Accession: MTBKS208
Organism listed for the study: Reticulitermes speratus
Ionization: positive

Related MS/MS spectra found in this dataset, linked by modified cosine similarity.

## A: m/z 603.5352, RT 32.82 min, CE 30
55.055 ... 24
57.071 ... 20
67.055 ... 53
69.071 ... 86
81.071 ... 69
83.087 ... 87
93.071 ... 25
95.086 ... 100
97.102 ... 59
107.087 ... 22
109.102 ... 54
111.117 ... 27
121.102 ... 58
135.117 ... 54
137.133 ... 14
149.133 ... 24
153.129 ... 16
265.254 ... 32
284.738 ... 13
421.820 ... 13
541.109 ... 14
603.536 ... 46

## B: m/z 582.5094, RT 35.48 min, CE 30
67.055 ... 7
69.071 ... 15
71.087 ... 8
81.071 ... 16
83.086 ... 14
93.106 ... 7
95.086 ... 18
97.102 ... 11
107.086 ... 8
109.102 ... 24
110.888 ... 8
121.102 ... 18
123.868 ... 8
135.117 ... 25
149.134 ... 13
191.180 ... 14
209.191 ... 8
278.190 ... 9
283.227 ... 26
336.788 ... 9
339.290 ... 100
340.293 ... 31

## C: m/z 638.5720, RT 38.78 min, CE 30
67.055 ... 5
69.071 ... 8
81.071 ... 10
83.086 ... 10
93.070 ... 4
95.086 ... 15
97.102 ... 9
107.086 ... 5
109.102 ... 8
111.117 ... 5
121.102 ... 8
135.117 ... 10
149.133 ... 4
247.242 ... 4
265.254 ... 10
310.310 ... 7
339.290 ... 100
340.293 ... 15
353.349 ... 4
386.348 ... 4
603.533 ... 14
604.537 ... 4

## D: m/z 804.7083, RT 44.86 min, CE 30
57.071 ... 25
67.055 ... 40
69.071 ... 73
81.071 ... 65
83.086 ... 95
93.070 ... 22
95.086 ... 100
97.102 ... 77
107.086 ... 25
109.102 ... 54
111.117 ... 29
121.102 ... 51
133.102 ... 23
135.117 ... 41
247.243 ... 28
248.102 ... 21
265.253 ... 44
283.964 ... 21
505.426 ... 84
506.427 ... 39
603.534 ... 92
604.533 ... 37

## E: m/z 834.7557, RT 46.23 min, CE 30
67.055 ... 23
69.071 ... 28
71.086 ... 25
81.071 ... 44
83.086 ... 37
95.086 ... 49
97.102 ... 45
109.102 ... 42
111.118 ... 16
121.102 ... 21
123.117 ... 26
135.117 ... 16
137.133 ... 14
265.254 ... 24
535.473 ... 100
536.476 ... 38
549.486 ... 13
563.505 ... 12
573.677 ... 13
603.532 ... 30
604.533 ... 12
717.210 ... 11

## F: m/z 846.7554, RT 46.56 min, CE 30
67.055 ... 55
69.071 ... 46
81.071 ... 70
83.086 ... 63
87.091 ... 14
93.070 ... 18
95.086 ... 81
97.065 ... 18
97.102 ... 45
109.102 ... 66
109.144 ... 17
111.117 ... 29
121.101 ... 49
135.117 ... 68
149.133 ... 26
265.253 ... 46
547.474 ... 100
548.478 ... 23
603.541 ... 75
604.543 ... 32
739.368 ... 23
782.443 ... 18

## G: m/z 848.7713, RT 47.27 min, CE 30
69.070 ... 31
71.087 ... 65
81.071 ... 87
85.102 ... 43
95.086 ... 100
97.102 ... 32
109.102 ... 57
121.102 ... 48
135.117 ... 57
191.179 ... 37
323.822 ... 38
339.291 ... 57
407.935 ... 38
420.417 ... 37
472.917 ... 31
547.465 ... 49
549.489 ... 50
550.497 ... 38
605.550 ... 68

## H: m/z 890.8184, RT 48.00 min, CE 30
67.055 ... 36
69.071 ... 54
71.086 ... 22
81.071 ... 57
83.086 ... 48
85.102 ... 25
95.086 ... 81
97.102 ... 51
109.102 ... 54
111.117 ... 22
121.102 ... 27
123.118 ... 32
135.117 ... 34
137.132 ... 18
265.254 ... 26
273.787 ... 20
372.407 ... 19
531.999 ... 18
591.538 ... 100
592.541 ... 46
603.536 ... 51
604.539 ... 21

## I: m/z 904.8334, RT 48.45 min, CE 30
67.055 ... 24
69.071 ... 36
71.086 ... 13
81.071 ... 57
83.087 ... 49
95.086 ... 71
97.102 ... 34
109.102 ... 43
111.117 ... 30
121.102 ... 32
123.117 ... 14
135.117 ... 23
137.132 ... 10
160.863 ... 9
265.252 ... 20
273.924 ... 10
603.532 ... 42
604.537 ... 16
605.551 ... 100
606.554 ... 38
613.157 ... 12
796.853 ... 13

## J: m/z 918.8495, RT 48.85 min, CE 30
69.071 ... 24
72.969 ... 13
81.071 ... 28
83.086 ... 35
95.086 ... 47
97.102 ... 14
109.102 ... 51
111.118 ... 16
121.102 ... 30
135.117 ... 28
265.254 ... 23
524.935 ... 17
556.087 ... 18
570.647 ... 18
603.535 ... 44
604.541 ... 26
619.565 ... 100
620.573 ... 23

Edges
J - F: 72.094 (+C5H12)
F - D: 42.047 (+C3H6)
I - F: 58.078 (+C4H10)
F - B: 264.246 (+C18H32O)
G - F: 2.016 (+H2)
D - C: 166.136 (+C11H18O)
D - A: 201.173 (+C11H23NO2)
I - E: 70.078 (+C5H10)
H - E: 56.063 (+C4H8)

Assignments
J: Level 3: TG 55:2 | C58H108O6 | [M+NH4]+.
F: Best ion formula, uncertain: C53H100NO6+.
D: Composition C50H94NO6+; not identified further. Likely class: Glycerolipids.
I: Ion C57H110NO6+, likely [M+NH4]+ of C57H106O6; structure open. Likely class: Glycerolipids.
B: Assigned ions: 339.290 C21H39O3+, 283.227 C17H31O3+, 135.117 C10H15+, 121.102 C9H13+, 109.102 C8H13+, 95.086 C7H11+. Ion C35H68NO5+, likely [M+NH4]+ of C35H64O5; structure open. Likely class: Glycerolipids. Estimated probability 0.98.
G: Fragments: 135.117 C10H15+, 95.086 C7H11+, 81.071 C6H9+, 71.087 C5H11+. Best ion formula, uncertain: C53H102NO6+.
C: Best ion formula, uncertain: C39H76NO5+.
A: Ion C39H71O4+, likely [M+H-H2O]+ of C39H72O5; structure open. Likely class: Glycerolipids.
E: Ion C52H100NO6+, likely [M+NH4]+ of C52H96O6; structure open. Likely class: Glycerolipids.
H: Main product ions: 95.086 C7H11+, 81.071 C6H9+. triacylglycerol; TG 53:2; C56H104O6; [M+NH4]+.
